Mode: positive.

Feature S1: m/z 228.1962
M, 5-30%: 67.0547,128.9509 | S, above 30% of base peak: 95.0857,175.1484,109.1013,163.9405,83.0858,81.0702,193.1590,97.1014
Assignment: Composition C13H26NO2+; not identified further. tR 8.6 min.
Peaks:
  m/z 67.0547 C5H7+
  m/z 81.0702 C6H9+
  m/z 83.0858 C6H11+
  m/z 95.0857 C7H11+
  m/z 97.1014 C7H13+
  m/z 109.1013 C8H13+
  m/z 175.1484 C13H19+ loss of 2 H2O + NH3
  m/z 193.1590 C13H21O+ loss of H2O + NH3

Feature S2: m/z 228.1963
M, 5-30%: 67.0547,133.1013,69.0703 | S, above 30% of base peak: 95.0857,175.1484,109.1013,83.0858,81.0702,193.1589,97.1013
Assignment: Composition C13H26NO2+; not identified further. Likely class: Fatty Acyls. tR 8.7 min.
Peaks:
  m/z 67.0547 C5H7+
  m/z 69.0703 C5H9+
  m/z 81.0702 C6H9+
  m/z 83.0858 C6H11+
  m/z 95.0857 C7H11+
  m/z 97.1013 C7H13+
  m/z 109.1013 C8H13+
  m/z 133.1013 C10H13+ loss of C3H13NO2
  m/z 175.1484 C13H19+ loss of 2 H2O + NH3
  m/z 193.1589 C13H21O+ loss of H2O + NH3

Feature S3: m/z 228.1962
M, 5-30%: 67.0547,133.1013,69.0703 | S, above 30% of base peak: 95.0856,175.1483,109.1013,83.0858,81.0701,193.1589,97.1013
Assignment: Composition C13H26NO2+; not identified further. tR 8.8 min.
Peaks:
  m/z 67.0547 C5H7+
  m/z 69.0703 C5H9+
  m/z 81.0701 C6H9+
  m/z 83.0858 C6H11+
  m/z 95.0856 C7H11+
  m/z 97.1013 C7H13+
  m/z 109.1013 C8H13+
  m/z 133.1013 C10H13+ loss of C3H13NO2
  m/z 175.1483 C13H19+ loss of 2 H2O + NH3
  m/z 193.1589 C13H21O+ loss of H2O + NH3

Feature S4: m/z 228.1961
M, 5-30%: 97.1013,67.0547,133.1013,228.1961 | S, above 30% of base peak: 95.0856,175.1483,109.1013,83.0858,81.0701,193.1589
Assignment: Composition C13H26NO2+; not identified further. Likely class: Fatty Acyls. tR 8.9 min.
Peaks:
  m/z 67.0547 C5H7+
  m/z 81.0701 C6H9+
  m/z 83.0858 C6H11+
  m/z 95.0856 C7H11+
  m/z 97.1013 C7H13+
  m/z 109.1013 C8H13+
  m/z 133.1013 C10H13+ loss of C3H13NO2
  m/z 175.1483 C13H19+ loss of 2 H2O + NH3
  m/z 193.1589 C13H21O+ loss of H2O + NH3
  m/z 228.1961 C13H26NO2+ (precursor)

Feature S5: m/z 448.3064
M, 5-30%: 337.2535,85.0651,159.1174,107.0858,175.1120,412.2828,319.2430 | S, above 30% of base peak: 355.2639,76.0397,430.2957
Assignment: Level 3: related to the [M+H-H2O]+ ion of Ala-aMCA, CC(NC(=O)CCC(C)C1CCC2C3C(O)C(O)C4CC(O)CCC4(C)C3CCC12C)C(=O)O, with -CH2 (-14.0157 Da). Ion formula C26H42NO5+. Treat the relationship as a lead only. tR 9.1 min.
Peaks:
  m/z 76.0397 C2H6NO2+
  m/z 85.0651 C5H9O+
  m/z 107.0858 C8H11+
  m/z 159.1174 C12H15+
  m/z 175.1120 C12H15O+
  m/z 319.2430 C24H31+
  m/z 337.2535 C24H33O+
  m/z 355.2639 C24H35O2+ loss of C2H7NO3
  m/z 430.2957 C26H40NO4+ loss of H2O

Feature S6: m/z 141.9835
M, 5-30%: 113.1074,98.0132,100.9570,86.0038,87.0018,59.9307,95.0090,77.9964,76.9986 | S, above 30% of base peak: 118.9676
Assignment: Unassigned. tR 9.6 min.

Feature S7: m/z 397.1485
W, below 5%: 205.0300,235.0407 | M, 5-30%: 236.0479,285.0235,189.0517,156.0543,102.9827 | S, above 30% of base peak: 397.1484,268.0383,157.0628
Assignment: No confident match or formula. tR 10.1 min.

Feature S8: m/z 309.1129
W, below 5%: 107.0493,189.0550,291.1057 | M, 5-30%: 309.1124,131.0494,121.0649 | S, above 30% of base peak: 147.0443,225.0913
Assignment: [M+H]+ of Bisdemethoxycurcumin (C19H16O4); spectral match. O=C(C=Cc1ccc(O)cc1)CC(=O)C=Cc1ccc(O)cc1 Ambiguous: 5-hydroxy-1,7-bis(4-hydroxyphenyl)hepta-1,4,6-trien-3-one (O=C(C=Cc1ccc(O)cc1)C=C(O)C=Cc1ccc(O)cc1) fits too. tR 10.2 min.
Peaks:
  m/z 107.0493 C7H7O+
  m/z 121.0649 C8H9O+
  m/z 131.0494 C9H7O+
  m/z 147.0443 C9H7O2+
  m/z 189.0550 C11H9O3+
  m/z 225.0913 C15H13O2+ loss of C4H4O2
  m/z 309.1124 C19H17O4+ (precursor)

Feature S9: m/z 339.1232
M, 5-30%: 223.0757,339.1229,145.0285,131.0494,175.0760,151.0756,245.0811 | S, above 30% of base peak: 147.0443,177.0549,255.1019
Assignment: C20H18O5, seen as [M+H]+. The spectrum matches Demethoxycurcumin, COc1cc(C=CC(=O)CC(=O)C=Cc2ccc(O)cc2)ccc1O (MSI level 2). tR 10.2 min.
Peaks:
  m/z 131.0494 C9H7O+
  m/z 145.0285 C9H5O2+
  m/z 147.0443 C9H7O2+ coumaroyl acylium
  m/z 151.0756 C9H11O2+
  m/z 175.0760 C11H11O2+
  m/z 177.0549 C10H9O3+ feruloyl acylium
  m/z 223.0757 C15H11O2+
  m/z 255.1019 C16H15O3+ loss of C4H4O2
  m/z 339.1229 C20H19O5+ (precursor)

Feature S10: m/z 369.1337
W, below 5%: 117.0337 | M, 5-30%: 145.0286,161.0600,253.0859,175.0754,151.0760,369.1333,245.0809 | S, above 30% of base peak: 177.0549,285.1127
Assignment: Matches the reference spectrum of curcumin. Formula C21H20O6, ion [M+H]+, structure COc1cc(C=CC(=O)CC(=O)C=Cc2ccc(O)c(OC)c2)ccc1O. The isomer COc1cc(C=CC(=O)C=C(O)C=Cc2ccc(O)c(OC)c2)ccc1O fits about as well. tR 10.3 min.
Peaks:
  m/z 145.0286 C9H5O2+
  m/z 151.0760 C9H11O2+
  m/z 161.0600 C10H9O2+
  m/z 175.0754 C11H11O2+
  m/z 177.0549 C10H9O3+
  m/z 245.0809 C14H13O4+
  m/z 253.0859 C16H13O3+
  m/z 285.1127 C17H17O4+ loss of C4H4O2
  m/z 369.1333 C21H21O6+ (precursor)

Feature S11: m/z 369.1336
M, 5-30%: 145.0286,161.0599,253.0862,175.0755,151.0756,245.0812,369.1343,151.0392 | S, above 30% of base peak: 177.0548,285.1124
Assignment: Neutral formula C21H20O6 ([M+H]+); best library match curcumin, SMILES C(=CC(=O)CC(=O)C=Cc1ccc(O)c(OC)c1)c1ccc(O)c(OC)c1. The spectrum does not separate it from COc1cc(C=CC(=O)C=C(O)C=Cc2ccc(O)c(OC)c2)ccc1O. tR 10.4 min.
Peaks:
  m/z 145.0286 C9H5O2+
  m/z 151.0392 C8H7O3+
  m/z 151.0756 C9H11O2+
  m/z 161.0599 C10H9O2+
  m/z 175.0755 C11H11O2+
  m/z 177.0548 C10H9O3+
  m/z 245.0812 C14H13O4+
  m/z 253.0862 C16H13O3+
  m/z 285.1124 C17H17O4+ loss of C4H4O2
  m/z 369.1343 C21H21O6+ (precursor)

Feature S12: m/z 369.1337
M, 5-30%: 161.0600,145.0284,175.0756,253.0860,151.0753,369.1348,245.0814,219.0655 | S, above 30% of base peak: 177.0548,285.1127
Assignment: [M+H]+ of curcumin (C21H20O6); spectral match. COc1cc(C=CC(=O)CC(=O)C=Cc2ccc(O)c(OC)c2)ccc1O The isomer COc1cc(C=CC(=O)C=C(O)C=Cc2ccc(O)c(OC)c2)ccc1O fits about as well. tR 10.5 min.
Peaks:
  m/z 145.0284 C9H5O2+
  m/z 151.0753 C9H11O2+
  m/z 161.0600 C10H9O2+
  m/z 175.0756 C11H11O2+
  m/z 177.0548 C10H9O3+
  m/z 219.0655 C12H11O4+
  m/z 245.0814 C14H13O4+
  m/z 253.0860 C16H13O3+
  m/z 285.1127 C17H17O4+ loss of C4H4O2
  m/z 369.1348 C21H21O6+ (precursor)

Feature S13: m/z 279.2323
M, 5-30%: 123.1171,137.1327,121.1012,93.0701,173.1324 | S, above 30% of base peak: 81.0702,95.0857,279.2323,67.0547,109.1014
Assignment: Composition C18H31O2+; not identified further. tR 11.1 min.
Peaks:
  m/z 67.0547 C5H7+
  m/z 81.0702 C6H9+
  m/z 93.0701 C7H9+
  m/z 95.0857 C7H11+
  m/z 109.1014 C8H13+
  m/z 121.1012 C9H13+
  m/z 123.1171 C9H15+
  m/z 137.1327 C10H17+
  m/z 279.2323 C18H31O2+ (precursor)

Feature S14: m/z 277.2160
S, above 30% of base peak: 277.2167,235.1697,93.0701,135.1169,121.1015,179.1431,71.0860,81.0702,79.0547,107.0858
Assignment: Composition C18H29O2+; not identified further. tR 11.2 min.
Peaks:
  m/z 71.0860 C5H11+
  m/z 79.0547 C6H7+
  m/z 81.0702 C6H9+
  m/z 93.0701 C7H9+
  m/z 107.0858 C8H11+
  m/z 121.1015 C9H13+
  m/z 135.1169 C10H15+
  m/z 179.1431 C12H19O+ loss of C6H10O
  m/z 235.1697 C15H23O2+ loss of C3H6
  m/z 277.2167 C18H29O2+ (precursor)

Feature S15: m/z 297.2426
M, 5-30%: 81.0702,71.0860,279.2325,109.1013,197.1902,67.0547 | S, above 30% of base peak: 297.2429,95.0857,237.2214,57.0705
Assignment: Composition C18H33O3+; not identified further. tR 11.3 min.
Peaks:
  m/z 57.0705 C4H9+
  m/z 67.0547 C5H7+
  m/z 71.0860 C5H11+
  m/z 81.0702 C6H9+
  m/z 95.0857 C7H11+
  m/z 109.1013 C8H13+
  m/z 197.1902 C13H25O+
  m/z 237.2214 C16H29O+ loss of C2H4O2
  m/z 279.2325 C18H31O2+ loss of H2O
  m/z 297.2429 C18H33O3+ (precursor)

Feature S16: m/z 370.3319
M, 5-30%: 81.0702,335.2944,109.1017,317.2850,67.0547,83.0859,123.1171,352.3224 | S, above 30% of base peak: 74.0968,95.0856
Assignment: Likely formula C22H43NO3 ([M+H]+, ion C22H44NO3+). tR 11.3 min.
Peaks:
  m/z 67.0547 C5H7+
  m/z 74.0968 C4H12N+
  m/z 81.0702 C6H9+
  m/z 83.0859 C6H11+
  m/z 95.0856 C7H11+
  m/z 109.1017 C8H13+
  m/z 123.1171 C9H15+
  m/z 317.2850 C22H37O+ loss of 2 H2O + NH3
  m/z 335.2944 C22H39O2+ loss of H2O + NH3
  m/z 352.3224 C22H42NO2+ loss of H2O

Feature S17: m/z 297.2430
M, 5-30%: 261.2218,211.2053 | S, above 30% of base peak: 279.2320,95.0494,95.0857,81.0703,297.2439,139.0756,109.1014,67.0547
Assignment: Composition C18H33O3+; not identified further. tR 11.4 min.
Peaks:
  m/z 67.0547 C5H7+
  m/z 81.0703 C6H9+
  m/z 95.0494 C6H7O+
  m/z 95.0857 C7H11+
  m/z 109.1014 C8H13+
  m/z 139.0756 C8H11O2+
  m/z 211.2053 C14H27O+ loss of C4H6O2
  m/z 261.2218 C18H29O+ loss of 2 H2O
  m/z 279.2320 C18H31O2+ loss of H2O
  m/z 297.2439 C18H33O3+ (precursor)

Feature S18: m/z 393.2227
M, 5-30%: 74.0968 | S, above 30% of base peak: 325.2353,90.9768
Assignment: No confident match or formula. tR 11.5 min.

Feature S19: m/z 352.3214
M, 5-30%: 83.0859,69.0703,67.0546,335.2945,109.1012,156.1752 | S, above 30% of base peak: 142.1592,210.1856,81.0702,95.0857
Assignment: Composition C22H42NO2+; not identified further. tR 11.7 min.
Peaks:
  m/z 67.0546 C5H7+
  m/z 69.0703 C5H9+
  m/z 81.0702 C6H9+
  m/z 83.0859 C6H11+
  m/z 95.0857 C7H11+
  m/z 109.1012 C8H13+
  m/z 142.1592 C9H20N+
  m/z 156.1752 C10H22N+
  m/z 210.1856 C13H24NO+
  m/z 335.2945 C22H39O2+ loss of NH3

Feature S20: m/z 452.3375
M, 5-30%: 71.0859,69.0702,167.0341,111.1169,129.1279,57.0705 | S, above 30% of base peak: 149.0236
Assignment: Likely formula C26H42O5 ([M+NH4]+, ion C26H46NO5+). tR 11.7 min.
Peaks:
  m/z 57.0705 C4H9+
  m/z 69.0702 C5H9+
  m/z 71.0859 C5H11+
  m/z 111.1169 C8H15+
  m/z 129.1279 C8H17O+
  m/z 149.0236 C8H5O3+
  m/z 167.0341 C8H7O4+

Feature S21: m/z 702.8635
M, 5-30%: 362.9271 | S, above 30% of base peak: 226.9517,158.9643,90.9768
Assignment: No annotation. tR 12.8 min.

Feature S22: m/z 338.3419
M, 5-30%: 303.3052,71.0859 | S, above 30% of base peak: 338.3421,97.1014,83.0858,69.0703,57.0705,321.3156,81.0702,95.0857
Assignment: Composition C22H44NO+; not identified further. May be an in-source fragment. tR 12.9 min.
Peaks:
  m/z 57.0705 C4H9+
  m/z 69.0703 C5H9+
  m/z 71.0859 C5H11+
  m/z 81.0702 C6H9+
  m/z 83.0858 C6H11+
  m/z 95.0857 C7H11+
  m/z 97.1014 C7H13+
  m/z 303.3052 C22H39+ loss of H2O + NH3
  m/z 321.3156 C22H41O+ loss of NH3
  m/z 338.3421 C22H44NO+ (precursor)

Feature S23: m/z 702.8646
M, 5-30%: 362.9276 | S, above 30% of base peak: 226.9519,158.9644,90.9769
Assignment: Not annotated. tR 13.1 min.

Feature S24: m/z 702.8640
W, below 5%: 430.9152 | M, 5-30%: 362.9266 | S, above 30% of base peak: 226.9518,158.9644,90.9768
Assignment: Unassigned. tR 13.1 min.

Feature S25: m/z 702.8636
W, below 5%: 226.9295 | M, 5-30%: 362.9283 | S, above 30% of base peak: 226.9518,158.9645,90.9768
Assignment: Not annotated. tR 13.2 min.

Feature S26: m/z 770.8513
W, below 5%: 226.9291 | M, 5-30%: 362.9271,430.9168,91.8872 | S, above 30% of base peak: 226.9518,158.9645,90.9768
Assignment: Not annotated. tR 13.9 min.

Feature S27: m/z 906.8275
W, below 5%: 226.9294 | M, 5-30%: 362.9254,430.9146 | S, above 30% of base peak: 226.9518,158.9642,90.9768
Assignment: Unassigned. tR 14.0 min.

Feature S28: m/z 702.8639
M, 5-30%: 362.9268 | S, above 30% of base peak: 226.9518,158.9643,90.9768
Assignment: Not annotated. tR 14.0 min.

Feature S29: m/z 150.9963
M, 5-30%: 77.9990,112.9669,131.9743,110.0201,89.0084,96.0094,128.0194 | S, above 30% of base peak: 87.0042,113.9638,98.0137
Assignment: Unknown. tR 14.0 min.

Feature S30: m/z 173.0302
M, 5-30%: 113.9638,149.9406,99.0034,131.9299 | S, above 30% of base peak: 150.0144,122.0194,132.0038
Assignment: No confident match or formula. tR 14.6 min.

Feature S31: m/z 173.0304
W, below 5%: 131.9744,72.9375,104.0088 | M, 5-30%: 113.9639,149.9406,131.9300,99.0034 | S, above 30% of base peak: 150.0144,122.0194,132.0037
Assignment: No annotation. tR 14.8 min.

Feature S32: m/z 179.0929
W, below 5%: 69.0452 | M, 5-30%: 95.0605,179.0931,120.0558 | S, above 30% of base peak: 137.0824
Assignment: Composition C8H11N4O+; not identified further. tR 15.2 min.
Peaks:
  m/z 69.0452 C3H5N2+
  m/z 95.0605 C5H7N2+ loss of C3H4N2O
  m/z 120.0558 C6H6N3+ loss of C2H5NO
  m/z 137.0824 C6H9N4+ loss of C2H2O
  m/z 179.0931 C8H11N4O+ (precursor)

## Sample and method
Acquired on: Q Exactive
Extract: methanol-water (1:1)
Time: 120 h
Medium: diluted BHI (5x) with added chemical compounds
Setting: anaerobic culture
Run type: medium control
Method: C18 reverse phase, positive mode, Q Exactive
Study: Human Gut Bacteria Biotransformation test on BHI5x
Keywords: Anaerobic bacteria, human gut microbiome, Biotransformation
